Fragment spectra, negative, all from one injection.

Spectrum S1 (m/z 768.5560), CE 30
HIGH, 25-100%: 283.2643 [C18H35O2-] 305.2486 [C20H33O2-]. MID, 5-25%: 480.3098 [C23H47NO7P-] 768.5564 [C43H79NO8P- precursor]. LOW, 0-5%: 78.9577 140.0108 [C2H7NO4P-] 196.0374.
Assignment: PE 18:0_20:3, C43H80NO8P, [M-H]-; phosphatidylethanolamine by its class-specific fragments. Eluted at 6.0 min.

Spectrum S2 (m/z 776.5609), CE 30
HIGH, 25-100%: 329.2487 [C22H33O2-] 776.5611 [C45H79NO7P- precursor]. MID, 5-25%: 78.9577 140.0108 196.0376 [C5H11NO5P-] 285.2589 [C21H33-] 303.2330 [C20H31O2-] 446.3046 [C23H45NO5P-] 464.3148 [C23H47NO6P-]. LOW, 0-5%: 267.2689 490.3315.
Assignment: C45H79NO7P-; most likely C45H80NO7P as [M-H]-. No structure assigned. (p = 0.99). Eluted at 5.9 min.

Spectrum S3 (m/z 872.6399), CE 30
HIGH, 25-100%: 281.2486 [C18H33O2-] 309.2801 [C20H37O2-] 798.6036 [C45H85NO8P- (loss of C3H6O2)]. MID, 5-25%: 307.2645 [C20H35O2-]. LOW, 0-5%: 78.9578 168.0430 224.0690 255.2328 283.2653 335.2970 534.3583.
Assignment: [M+CH3COO]- of PC 18:1_20:1, C46H88NO8P (rule-based lipid annotation). Eluted at 6.1 min.

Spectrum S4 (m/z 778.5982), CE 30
HIGH, 25-100%: 255.2329 [C16H31O2-] 704.5612 [C39H79NO7P- (loss of C3H6O2)]. MID, 5-25%: 466.3303 [C23H49NO6P-]. LOW, 0-5%: 78.9576 303.2329 331.2644 332.2685 448.3181.
Assignment: C42H85NO9P-; most likely C40H82NO7P as [M+CH3COO]-. No structure assigned. Class: Glycerophospholipids. (p = 0.93). Eluted at 5.7 min.

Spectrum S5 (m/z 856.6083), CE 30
HIGH, 25-100%: 255.2331 [C16H31O2-] 283.2643 [C18H35O2-] 305.2487 [C20H33O2-] 333.2799 [C22H37O2-] 796.5877 [C45H83NO8P- (loss of C2H4O2)]. MID, 5-25%: 168.0425 [C4H11NO4P-] 480.3088 [C23H47NO7P-]. LOW, 0-5%: 78.9577 224.0672 281.2469 307.2643 [C20H35O2-] 508.3399 [C25H51NO7P-] 782.5984.
Assignment: Level 3: PC 38:3 | C46H86NO8P | [M+HCOO]-. Eluted at 5.7 min.

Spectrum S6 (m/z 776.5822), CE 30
HIGH, 25-100%: 255.2330 [C16H31O2-] 702.5458 [C39H77NO7P- (loss of C3H6O2)]. MID, 5-25%: 464.3153 [C23H47NO6P-]. LOW, 0-5%: 78.9578 446.3043.
Assignment: C42H83NO9P-; most likely C40H80NO7P as [M+CH3COO]-. No structure assigned. Class: Glycerophospholipids. (p = 0.96). Eluted at 5.6 min.

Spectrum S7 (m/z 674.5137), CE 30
HIGH, 25-100%: 255.2330 [C16H31O2-]. MID, 5-25%: 436.2836 [C21H43NO6P-] 674.5138 [C37H73NO7P- precursor]. LOW, 0-5%: 78.9577 140.0109 418.2731.
Assignment: C37H73NO7P-; most likely C37H74NO7P as [M-H]-. No structure assigned. Class: Glycerophospholipids. (p = 0.95). Eluted at 5.8 min.

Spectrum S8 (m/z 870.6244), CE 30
HIGH, 25-100%: 255.2331 [C16H31O2-] 283.2644 [C18H35O2-] 305.2489 [C20H33O2-] 333.2802 [C22H37O2-] 796.5880 [C45H83NO8P- (loss of C3H6O2)]. MID, 5-25%: 168.0424 [C4H11NO4P-]. LOW, 0-5%: 78.9577 224.0693 [C7H15NO5P-] 281.2494 307.2643 [C20H35O2-] 480.3114 508.3405.
Assignment: [M+CH3COO]- of PC 38:3, C46H86NO8P (rule-based lipid annotation). Eluted at 5.7 min.

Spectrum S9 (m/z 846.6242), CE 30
HIGH, 25-100%: 281.2487 [C18H33O2-] 283.2643 [C18H35O2-] 772.5878 [C43H83NO8P- (loss of C3H6O2)]. LOW, 0-5%: 78.9577 168.0422 224.0689 255.2331 309.2802 508.3396.
Assignment: Fragments are those of a phosphatidylcholine. Mass fits PC 18:0_18:1, C44H86NO8P, as [M+CH3COO]-. Chain lengths come from the fragments; sn-positions and double-bond positions are open. Eluted at 6.0 min.

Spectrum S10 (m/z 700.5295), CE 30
HIGH, 25-100%: 255.2329 [C16H31O2-] 281.2486 [C18H33O2-] 700.5298 [C39H75NO7P- precursor]. MID, 5-25%: 436.2837 [C21H43NO6P-]. LOW, 0-5%: 78.9577 140.0109 196.0374 418.2728 462.2995.
Assignment: C39H75NO7P-; most likely C39H76NO7P as [M-H]-. No structure assigned. Class: Glycerophospholipids. (p = 0.99). Eluted at 5.8 min.

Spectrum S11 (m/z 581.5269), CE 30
HIGH, 25-100%: 297.2919 [C18H37N2O-] 535.5217 [C34H67N2O2- (loss of CH2O2)]. MID, 5-25%: 217.8982. LOW, 0-5%: 171.8201 367.0882 497.8502.
Assignment: Ion formula C35H69N2O4-; adduct and structure open. Class: Fatty Acyls. (p = 0.95). Eluted at 5.7 min.

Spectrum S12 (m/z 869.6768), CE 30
HIGH, 25-100%: 78.9577 168.0423 [C4H11NO4P-] 795.6398 [C46H88N2O6P- (loss of C3H6O2)].
Assignment: Lipid SM 42:3;O2 (C47H91N2O6P, [M+CH3COO]-); chains and positions are not fixed. (p = 1.00). Eluted at 6.0 min.

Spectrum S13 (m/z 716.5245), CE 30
HIGH, 25-100%: 255.2329 [C16H31O2-] 281.2486 [C18H33O2-] 716.5248 [C39H75NO8P- precursor]. LOW, 0-5%: 140.0108 196.0376 452.2787.
Assignment: Fragments are those of a phosphatidylethanolamine. Mass fits PE 16:0_18:1, C39H76NO8P, as [M-H]-. Eluted at 5.5 min.

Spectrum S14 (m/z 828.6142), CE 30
HIGH, 25-100%: 281.2487 [C18H33O2-] 754.5765 [C43H81NO7P- (loss of C3H6O2)]. MID, 5-25%: 307.2646 [C20H35O2-] 490.3297 [C25H49NO6P-]. LOW, 0-5%: 78.9578 472.3195.
Assignment: C46H87NO9P-; most likely C44H84NO7P as [M+CH3COO]-. No structure assigned. Class: Glycerophospholipids. (p = 0.95). Eluted at 5.8 min.

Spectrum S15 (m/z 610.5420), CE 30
HIGH, 25-100%: 294.2801 [C19H36NO-] 550.5208 [C35H68NO3- (loss of C2H4O2)]. MID, 5-25%: 237.2220 [C16H29O-] 251.2379 [C17H31O-] 263.2380 [C18H31O-] 268.2648 [C17H34NO-] 269.2485 [C17H33O2-] 310.2751 520.5095. LOW, 0-5%: 502.5002 518.4939 [C34H64NO2- (loss of C3H8O3)].
Assignment: Lipid Cer 35:1;O2 (C35H69NO3, [M+CH3COO]-), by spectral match. Eluted at 5.8 min.

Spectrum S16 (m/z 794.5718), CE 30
HIGH, 25-100%: 281.2486 [C18H33O2-] 333.2800 [C22H37O2-]. MID, 5-25%: 140.0107 794.5715 [C45H81NO8P- precursor]. LOW, 0-5%: 78.9577 196.0376 478.2940.
Assignment: PE 18:1_22:3, C45H82NO8P, [M-H]-; phosphatidylethanolamine by its class-specific fragments. Eluted at 5.9 min.

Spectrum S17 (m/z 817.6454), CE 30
HIGH, 25-100%: 78.9577 168.0422 [C4H11NO4P-] 743.6085 [C42H84N2O6P- (loss of C3H6O2)].
Assignment: C45H90N2O8P-; most likely C43H87N2O6P as [M+CH3COO]-. No structure assigned. Class: Sphingolipids. (p = 1.00). Eluted at 5.9 min.

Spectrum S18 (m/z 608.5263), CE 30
HIGH, 25-100%: 308.2969 562.5214 [C36H68NO3- (loss of CH2O2)]. MID, 5-25%: 235.2061 [C16H27O-] 265.2542 [C18H33O-] 282.2823 283.2638 [C18H35O2-] 304.2366 532.5087 [C35H66NO2- (loss of C2H4O3)]. LOW, 0-5%: 112.9806 152.8145 187.0965 261.2224 [C18H29O-] 404.2465 514.4980.
Assignment: Ion formula C37H70NO5-; adduct and structure open. Class: Fatty Acyls. (p = 1.00). Eluted at 5.6 min.

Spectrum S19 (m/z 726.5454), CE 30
HIGH, 25-100%: 281.2485 [C18H33O2-]. MID, 5-25%: 462.2991 [C23H45NO6P-] 726.5457 [C41H77NO7P- precursor]. LOW, 0-5%: 78.9577 140.0108 307.2641 444.2887.
Assignment: Lipid PE O-36:3 (C41H78NO7P, [M-H]-); chains and positions are not fixed. (p = 0.98). Eluted at 5.9 min.

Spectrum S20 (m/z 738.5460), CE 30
HIGH, 25-100%: 291.2331 [C19H31O2-] 305.2489 [C20H33O2-]. MID, 5-25%: 78.9578 450.2997 [C22H45NO6P-] 738.5468 [C42H77NO7P- precursor]. LOW, 0-5%: 140.0111 196.0375 432.2865.
Assignment: C42H77NO7P-; most likely C42H78NO7P as [M-H]-. No structure assigned. Class: Glycerophospholipids. (p = 0.98). Eluted at 6.0 min.

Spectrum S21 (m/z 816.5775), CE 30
HIGH, 25-100%: 78.9578 152.9949 [C3H6O5P-] 283.2644 [C18H35O2-] 309.2803 [C20H37O2-] 311.2958 [C20H39O2-] 419.2571 [C21H40O6P-] 729.5453 [C41H78O8P- (loss of C3H5NO2)]. MID, 5-25%: 96.9684 281.2489 [C18H33O2-] 437.2680 [C21H42O7P-] 445.2720 [C23H42O6P-] 447.2883 [C23H44O6P-] 465.2953 816.5833 [C44H83NO10P- precursor]. LOW, 0-5%: 81.0598 417.2412.
Assignment: PS 38:1, C44H84NO10P, [M-H]-; phosphatidylserine by its class-specific fragments. Eluted at 5.5 min.

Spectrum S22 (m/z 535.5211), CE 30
HIGH, 25-100%: 297.2912 [C18H37N2O-] 535.5212 [C34H67N2O2- precursor]. MID, 5-25%: 254.2491 [C16H32NO-] 269.2601 [C16H33N2O-] 325.3226 [C20H41N2O-]. LOW, 0-5%: 226.2173 282.2805.
Assignment: Ion formula probably C34H67N2O2-. (p = 0.81). Eluted at 5.7 min.

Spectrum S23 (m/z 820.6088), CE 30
HIGH, 25-100%: 255.2329 [C16H31O2-] 283.2643 [C18H35O2-] 746.5722 [C41H81NO8P- (loss of C3H6O2)]. LOW, 0-5%: 78.9577 168.0422 508.3415.
Assignment: PC 16:0_18:0, C42H84NO8P, [M+CH3COO]-; phosphatidylcholine by its class-specific fragments. Eluted at 6.0 min.

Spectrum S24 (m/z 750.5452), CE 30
HIGH, 25-100%: 303.2329 [C20H31O2-] 750.5458 [C43H77NO7P- precursor]. MID, 5-25%: 78.9577 259.2431 [C19H31-] 446.3041 [C23H45NO5P-] 464.3147 [C23H47NO6P-]. LOW, 0-5%: 140.0108 [C2H7NO4P-] 196.0374 267.2695.
Assignment: C43H77NO7P-; most likely C43H78NO7P as [M-H]-. No structure assigned. (p = 1.00). Eluted at 5.9 min.

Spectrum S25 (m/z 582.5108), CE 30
HIGH, 25-100%: 280.2647 [C18H34NO-] 536.5052 [C34H66NO3- (loss of CH2O2)]. MID, 5-25%: 237.2224 [C16H29O-] 254.2489 [C16H32NO-] 255.2343 263.2379 [C18H31O-] 296.2596 [C18H34NO2-] 506.4909. LOW, 0-5%: 488.4857 504.4774.
Assignment: Ion formula C35H68NO5-; adduct and structure open. (p = 1.00). Eluted at 5.5 min.

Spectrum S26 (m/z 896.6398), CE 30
HIGH, 25-100%: 281.2486 [C18H33O2-] 333.2802 [C22H37O2-] 822.6038 [C47H85NO8P- (loss of C3H6O2)]. MID, 5-25%: 168.0428 [C4H11NO4P-] 305.2498. LOW, 0-5%: 78.9579 224.0680.
Assignment: phosphatidylcholine; PC 18:1_22:3; C48H88NO8P; [M+CH3COO]-. Double-bond positions are not determined. Eluted at 5.8 min.

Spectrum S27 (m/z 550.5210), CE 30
HIGH, 25-100%: 237.2222 [C16H29O-] 251.2380 [C17H31O-] 294.2801 [C19H36NO-] 550.5209 [C35H68NO3- precursor]. MID, 5-25%: 263.2382 [C18H31O-] 266.2490 268.2648 [C17H34NO-] 269.2488 [C17H33O2-] 310.2754 [C19H36NO2-] 502.4999 [C34H64NO- (loss of CH4O2)] 518.4943 [C34H64NO2- (loss of CH4O)] 520.5103 [C34H66NO2- (loss of CH2O)]. LOW, 0-5%: 267.2697.
Assignment: [M-H]- of Cer 35:1;O2, C35H69NO3; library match, given at the level the spectrum supports. (ceramide). Eluted at 5.8 min.

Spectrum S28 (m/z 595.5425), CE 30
HIGH, 25-100%: 535.5213 [C34H67N2O2- (loss of C2H4O2)]. MID, 5-25%: 297.2917 [C18H37N2O-]. LOW, 0-5%: 254.2483 269.2605 325.3230.
Assignment: Ion formula C36H71N2O4-; adduct and structure open. Class: Fatty Acyls. (p = 1.00). Eluted at 5.7 min.

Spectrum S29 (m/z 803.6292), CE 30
HIGH, 25-100%: 78.9577 168.0423 [C4H11NO4P-] 743.6089 [C42H84N2O6P- (loss of C2H4O2)].
Assignment: [M+HCOO]- of SM 38:1;O2, C43H87N2O6P (rule-based lipid annotation). Eluted at 5.9 min.

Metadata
Species: Homo sapiens
Mass spectrometer: Thermo Q Exactive HF hybrid Orbitrap
Study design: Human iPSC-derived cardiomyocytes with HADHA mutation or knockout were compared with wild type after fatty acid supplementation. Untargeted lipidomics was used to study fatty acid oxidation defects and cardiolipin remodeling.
Material: iPSC-derived cardiomyocytes
Mass range: lowmz
Method: reversed phase C18, negative mode
Genotype: HADHA mutant
Treatment: fatty acid supplementation
Time: 6 days
Title: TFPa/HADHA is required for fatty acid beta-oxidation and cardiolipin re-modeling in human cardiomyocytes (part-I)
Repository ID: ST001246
